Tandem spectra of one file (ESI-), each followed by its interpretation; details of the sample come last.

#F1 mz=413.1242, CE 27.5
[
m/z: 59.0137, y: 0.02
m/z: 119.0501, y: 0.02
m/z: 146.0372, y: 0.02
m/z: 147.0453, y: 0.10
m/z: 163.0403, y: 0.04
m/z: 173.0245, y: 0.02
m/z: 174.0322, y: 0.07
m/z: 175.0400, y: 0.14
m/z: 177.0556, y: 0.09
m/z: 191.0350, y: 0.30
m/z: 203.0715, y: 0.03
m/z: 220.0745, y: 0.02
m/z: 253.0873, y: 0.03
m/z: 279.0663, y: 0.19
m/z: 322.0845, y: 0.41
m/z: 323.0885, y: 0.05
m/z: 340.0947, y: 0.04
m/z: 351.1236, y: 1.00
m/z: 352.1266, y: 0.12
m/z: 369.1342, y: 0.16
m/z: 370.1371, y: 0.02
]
Ion C22H21O8-, likely [M-H]- of C22H22O8; structure open.
Fragment ions: m/z 147.0453 C9H7O2-; m/z 175.0400 C10H7O3-; m/z 177.0556 C10H9O3-; m/z 191.0350 C10H7O4-; m/z 279.0663 C17H11O4-; m/z 322.0845 C19H14O5-•; m/z 351.1236 C21H19O5- (loss of CH2O3); m/z 369.1342 C21H21O6- (loss of CO2)

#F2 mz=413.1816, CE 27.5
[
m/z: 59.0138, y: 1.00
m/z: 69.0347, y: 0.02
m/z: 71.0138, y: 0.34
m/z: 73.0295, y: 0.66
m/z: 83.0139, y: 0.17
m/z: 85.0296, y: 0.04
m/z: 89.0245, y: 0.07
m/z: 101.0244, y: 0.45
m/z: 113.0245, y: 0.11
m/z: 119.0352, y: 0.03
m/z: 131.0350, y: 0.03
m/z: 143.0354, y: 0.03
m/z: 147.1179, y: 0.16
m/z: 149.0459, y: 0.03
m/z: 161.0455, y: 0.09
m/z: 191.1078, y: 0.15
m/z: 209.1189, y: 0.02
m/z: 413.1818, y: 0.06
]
Ion C20H29O9-, likely [M-H]- of C20H30O9; structure open.
Fragment ions: m/z 59.0138 C2H3O2-; m/z 71.0138 C3H3O2-; m/z 73.0295 C3H5O2-; m/z 83.0139 C4H3O2-; m/z 89.0245 C3H5O3-; m/z 101.0244 C4H5O3-; m/z 113.0245 C5H5O3-; m/z 147.1179 C11H15-; m/z 161.0455 C6H9O5-; m/z 191.1078 C12H15O2-; m/z 413.1818 C20H29O9- (precursor)

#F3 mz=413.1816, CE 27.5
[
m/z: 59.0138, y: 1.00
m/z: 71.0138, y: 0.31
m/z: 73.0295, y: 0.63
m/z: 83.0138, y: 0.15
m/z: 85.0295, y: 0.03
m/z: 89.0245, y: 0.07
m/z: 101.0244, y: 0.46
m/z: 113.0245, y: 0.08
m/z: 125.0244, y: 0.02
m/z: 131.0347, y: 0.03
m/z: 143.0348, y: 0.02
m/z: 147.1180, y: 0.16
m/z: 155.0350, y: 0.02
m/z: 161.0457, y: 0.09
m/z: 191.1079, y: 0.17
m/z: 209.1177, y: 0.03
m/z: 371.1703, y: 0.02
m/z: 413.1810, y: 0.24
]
Ion C20H29O9-, likely [M-H]- of C20H30O9; structure open.
Fragment ions: m/z 59.0138 C2H3O2-; m/z 71.0138 C3H3O2-; m/z 73.0295 C3H5O2-; m/z 83.0138 C4H3O2-; m/z 89.0245 C3H5O3-; m/z 101.0244 C4H5O3-; m/z 113.0245 C5H5O3-; m/z 147.1180 C11H15-; m/z 161.0457 C6H9O5-; m/z 191.1079 C12H15O2-; m/z 413.1810 C20H29O9- (precursor)

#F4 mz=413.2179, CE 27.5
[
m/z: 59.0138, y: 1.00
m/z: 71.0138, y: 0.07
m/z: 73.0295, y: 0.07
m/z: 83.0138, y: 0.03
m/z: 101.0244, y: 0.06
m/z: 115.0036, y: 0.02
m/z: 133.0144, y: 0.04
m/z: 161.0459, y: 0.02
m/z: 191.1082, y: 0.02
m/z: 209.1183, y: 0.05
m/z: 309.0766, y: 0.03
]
The ion is C21H33O8-.
Fragment ions: m/z 59.0138 C2H3O2-; m/z 71.0138 C3H3O2-; m/z 73.0295 C3H5O2-; m/z 101.0244 C4H5O3-; m/z 133.0144 C4H5O5-; m/z 209.1183 C12H17O3-

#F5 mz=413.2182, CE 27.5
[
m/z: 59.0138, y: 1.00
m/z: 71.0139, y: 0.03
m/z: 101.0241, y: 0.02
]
The ion is C21H33O8-.
Fragment ions: m/z 59.0138 C2H3O2-

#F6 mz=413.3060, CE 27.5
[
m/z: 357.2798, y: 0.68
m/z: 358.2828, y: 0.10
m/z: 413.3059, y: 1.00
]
The ion is C27H41O3-.
Fragment ions: m/z 357.2798 C24H37O2- (loss of C3H4O); m/z 413.3059 C27H41O3- (precursor)

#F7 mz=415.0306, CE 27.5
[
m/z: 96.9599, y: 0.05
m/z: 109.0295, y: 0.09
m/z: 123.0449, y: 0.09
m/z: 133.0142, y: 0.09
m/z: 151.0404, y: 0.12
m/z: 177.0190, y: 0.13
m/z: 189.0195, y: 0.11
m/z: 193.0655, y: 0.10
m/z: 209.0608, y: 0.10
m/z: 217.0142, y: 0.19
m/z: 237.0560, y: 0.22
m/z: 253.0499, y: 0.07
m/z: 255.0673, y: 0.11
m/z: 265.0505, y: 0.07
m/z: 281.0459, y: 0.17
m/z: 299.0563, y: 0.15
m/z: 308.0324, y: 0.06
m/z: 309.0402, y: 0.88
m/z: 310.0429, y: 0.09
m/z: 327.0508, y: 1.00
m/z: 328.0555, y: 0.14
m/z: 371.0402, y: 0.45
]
Ion C19H11O11-, likely [M-H]- of C19H12O11; structure open.
Fragment ions: m/z 177.0190 C9H5O4-; m/z 237.0560 C15H9O3-; m/z 265.0505 C16H9O4-; m/z 281.0459 C16H9O5-; m/z 299.0563 C16H11O6-; m/z 327.0508 C17H11O7- (loss of C2O4)

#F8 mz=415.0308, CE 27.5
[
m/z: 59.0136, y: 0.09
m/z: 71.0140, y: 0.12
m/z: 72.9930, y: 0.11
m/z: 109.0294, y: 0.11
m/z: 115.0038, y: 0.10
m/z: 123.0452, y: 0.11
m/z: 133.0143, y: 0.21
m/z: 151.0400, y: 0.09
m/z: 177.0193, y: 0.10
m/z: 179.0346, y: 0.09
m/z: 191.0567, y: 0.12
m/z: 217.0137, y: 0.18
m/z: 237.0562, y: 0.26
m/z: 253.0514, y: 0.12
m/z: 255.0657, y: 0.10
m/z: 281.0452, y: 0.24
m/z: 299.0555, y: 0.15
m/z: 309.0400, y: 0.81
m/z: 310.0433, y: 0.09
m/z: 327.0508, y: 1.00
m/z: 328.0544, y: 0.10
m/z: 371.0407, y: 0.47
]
Ion C19H11O11-, likely [M-H]- of C19H12O11; structure open.
Fragment ions: m/z 71.0140 C3H3O2-; m/z 72.9930 C2HO3-; m/z 115.0038 C4H3O4-; m/z 177.0193 C9H5O4-; m/z 237.0562 C15H9O3-; m/z 253.0514 C15H9O4-; m/z 327.0508 C17H11O7- (loss of C2O4); m/z 371.0407 C18H11O9- (loss of CO2)

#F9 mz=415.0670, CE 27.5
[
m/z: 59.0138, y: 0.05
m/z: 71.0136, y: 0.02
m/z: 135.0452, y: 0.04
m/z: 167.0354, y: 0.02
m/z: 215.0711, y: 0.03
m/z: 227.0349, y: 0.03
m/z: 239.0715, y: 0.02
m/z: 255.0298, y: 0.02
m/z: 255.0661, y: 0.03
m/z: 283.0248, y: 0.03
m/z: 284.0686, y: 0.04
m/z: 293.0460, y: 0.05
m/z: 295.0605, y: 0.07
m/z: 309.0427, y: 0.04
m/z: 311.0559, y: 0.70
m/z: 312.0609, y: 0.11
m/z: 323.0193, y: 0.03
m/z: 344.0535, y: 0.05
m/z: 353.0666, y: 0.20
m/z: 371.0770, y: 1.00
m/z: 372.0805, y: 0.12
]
The ion is C20H15O10-.
Fragment ions: m/z 59.0138 C2H3O2-; m/z 135.0452 C8H7O2-; m/z 293.0460 C17H9O5-; m/z 311.0559 C17H11O6-; m/z 353.0666 C19H13O7- (loss of CH2O3); m/z 371.0770 C19H15O8- (loss of CO2)

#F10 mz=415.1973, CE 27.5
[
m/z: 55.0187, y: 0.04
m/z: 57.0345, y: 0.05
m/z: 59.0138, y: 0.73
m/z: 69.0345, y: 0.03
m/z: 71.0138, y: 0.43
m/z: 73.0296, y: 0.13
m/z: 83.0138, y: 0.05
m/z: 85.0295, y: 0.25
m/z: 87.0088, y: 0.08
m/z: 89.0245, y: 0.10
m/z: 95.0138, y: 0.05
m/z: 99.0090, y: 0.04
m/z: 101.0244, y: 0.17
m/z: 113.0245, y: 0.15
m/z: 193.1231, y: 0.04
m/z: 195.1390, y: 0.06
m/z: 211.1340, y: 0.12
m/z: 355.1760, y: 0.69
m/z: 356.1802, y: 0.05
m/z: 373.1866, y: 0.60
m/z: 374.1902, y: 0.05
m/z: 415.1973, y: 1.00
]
The ion is C20H31O9-.
Fragment ions: m/z 55.0187 C3H3O-; m/z 57.0345 C3H5O-; m/z 59.0138 C2H3O2-; m/z 69.0345 C4H5O-; m/z 71.0138 C3H3O2-; m/z 73.0296 C3H5O2-; m/z 83.0138 C4H3O2-; m/z 85.0295 C4H5O2-; m/z 87.0088 C3H3O3-; m/z 89.0245 C3H5O3-; m/z 95.0138 C5H3O2-; m/z 99.0090 C4H3O3-; m/z 101.0244 C4H5O3-; m/z 113.0245 C5H5O3-; m/z 193.1231 C12H17O2-; m/z 195.1390 C12H19O2-; m/z 211.1340 C12H19O3-; m/z 355.1760 C18H27O7- (loss of C2H4O2); m/z 373.1866 C18H29O8- (loss of C2H2O); m/z 415.1973 C20H31O9- (precursor)

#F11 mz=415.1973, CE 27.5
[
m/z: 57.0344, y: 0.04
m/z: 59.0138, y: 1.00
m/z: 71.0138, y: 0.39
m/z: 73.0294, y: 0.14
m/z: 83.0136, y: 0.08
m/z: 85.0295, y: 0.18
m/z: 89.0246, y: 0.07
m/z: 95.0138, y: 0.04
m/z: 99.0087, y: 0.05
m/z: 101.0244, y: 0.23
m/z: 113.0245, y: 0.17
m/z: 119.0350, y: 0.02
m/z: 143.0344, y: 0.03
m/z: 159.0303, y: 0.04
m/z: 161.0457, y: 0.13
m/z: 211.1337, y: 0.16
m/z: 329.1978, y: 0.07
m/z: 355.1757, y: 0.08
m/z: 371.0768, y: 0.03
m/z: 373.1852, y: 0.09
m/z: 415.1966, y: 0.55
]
The ion is C20H31O9-.
Fragment ions: m/z 57.0344 C3H5O-; m/z 59.0138 C2H3O2-; m/z 71.0138 C3H3O2-; m/z 73.0294 C3H5O2-; m/z 83.0136 C4H3O2-; m/z 85.0295 C4H5O2-; m/z 89.0246 C3H5O3-; m/z 99.0087 C4H3O3-; m/z 101.0244 C4H5O3-; m/z 113.0245 C5H5O3-; m/z 161.0457 C6H9O5-; m/z 211.1337 C12H19O3-; m/z 329.1978 C17H29O6- (loss of C3H2O3); m/z 415.1966 C20H31O9- (precursor)

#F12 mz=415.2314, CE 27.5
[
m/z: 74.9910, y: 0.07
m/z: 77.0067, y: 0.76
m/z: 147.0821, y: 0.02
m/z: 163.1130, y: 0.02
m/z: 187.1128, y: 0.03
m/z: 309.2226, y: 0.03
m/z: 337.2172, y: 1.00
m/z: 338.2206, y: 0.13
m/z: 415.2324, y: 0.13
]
The ion is C25H35O3S-.
Fragment ions: m/z 74.9910 C2H3OS-; m/z 77.0067 C2H5OS-; m/z 337.2172 C23H29O2- (loss of C2H6OS); m/z 415.2324 C25H35O3S- (precursor)

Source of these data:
Study organism: Adiantum capillus-veneris
Instrument: Q Exactive
Dataset: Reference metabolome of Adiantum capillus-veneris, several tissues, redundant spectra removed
